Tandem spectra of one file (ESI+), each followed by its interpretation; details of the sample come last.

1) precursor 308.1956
strong (>30%): 308.1950 [C16H26N3O3+ precursor] 137.1062 [C8H13N2+ (loss of C8H13NO3)] 221.1645 [C13H21N2O+ (loss of C3H5NO2)] 264.2055 [C15H26N3O+ (loss of CO2)] 266.1839 [C14H24N3O2+ (loss of C2H2O)]
medium (5-30%): 205.1677 265.2073 222.1984 138.1113 220.1759 262.1897 [C15H24N3O+ (loss of CH2O2)] 163.1227 [C10H15N2+ (loss of C6H11NO3)] 267.2124 107.0482 [C7H7O+]
Identity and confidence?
Best ion formula, uncertain: C16H26N3O3+. Retention time: 0.9 min.

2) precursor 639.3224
strong (>30%): 295.1638 [C15H23N2O4+] 263.1378 [C14H19N2O3+] 265.1523 [C14H21N2O3+] 313.1746 [C15H25N2O5+] 293.1485 [C15H21N2O4+] 116.0712 [C5H10NO2+] 323.1576 120.0802 [C8H10N+] 279.1310
medium (5-30%): 470.2260 440.2182 [C26H32O6+•] 281.1475 [C14H21N2O4+] 187.1432 [C9H19N2O2+] 249.1233 [C13H17N2O3+]
Annotation?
Ion C30H47N4O11+, likely [M+H]+ of C30H46N4O11; structure open. Likely class: Carboxylic acids and derivatives. Retention time: 3.2 min.
Ranked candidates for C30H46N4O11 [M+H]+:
- CC(C)CC(NC(=O)C(NCC(=O)C(O)C(O)C(O)CO)C(C)O)C(=O)NC(Cc1ccccc1)C(=O)N1CCCC1C(=O)O (in silico): 0.18
- something else: 0.82

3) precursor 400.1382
strong (>30%): 165.0181 [C8H5O4+] 285.0741 [C16H13O5+ (loss of C5H9NO2)]
medium (5-30%): 166.0210 183.0283 [C8H7O5+] 286.0770
weak (<5%): 191.0328 [C10H7O4+] 179.0356
Annotation?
Composition C21H22NO7+; not identified further. Likely class: Flavonoids. Retention time: 3.5 min.

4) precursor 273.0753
strong (>30%): 153.0181 [C7H5O4+ (loss of C8H8O)] 147.0443 [C9H7O2+ (loss of C6H6O3)]
medium (5-30%): 273.0759 [C15H13O5+ precursor] 119.0488 [C8H7O+ (loss of C7H6O4)] 123.0406 154.0216 148.0476 159.1153 107.0492 [C7H7O+ (loss of C8H6O4)] 130.0636 155.0200 243.0868
weak (<5%): 170.1033 133.0445
Which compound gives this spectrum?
Composition C15H13O5+; not identified further. Retention time: 4.4 min.
Ranked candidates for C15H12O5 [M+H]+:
- Naringenin chalcone, O=C(C=Cc1ccc(O)cc1)c1c(O)cc(O)cc1O: 0.11
- naringenin, O=C1CC(c2ccc(O)cc2)Oc2cc(O)cc(O)c21: 0.05
- something else: 0.84

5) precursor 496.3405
strong (>30%): 184.0728 [C5H15NO4P+] 104.1084
medium (5-30%): 496.3385 [C24H51NO7P+ precursor] 86.0996 124.9993 [C2H6O4P+] 185.0793 [C9H13O4+] 412.2820 [C19H43NO6P+ (loss of C5H8O)] 335.1859 95.0841 478.3307 [C24H49NO6P+ (loss of H2O)] 161.1370 390.3618 105.1105 258.1111
What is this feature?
Composition C24H51NO7P+; not identified further. Likely class: Glycerophospholipids. Retention time: 6.5 min.

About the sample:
Species: Mus musculus
Instrument: maXis
Sample metadata: method: C18 reverse phase, positive ESI LC-MS/MS; treatment: 2FL in drinking water; material: feces; time: d1 before treatment; treatment stage: Pre-treatment
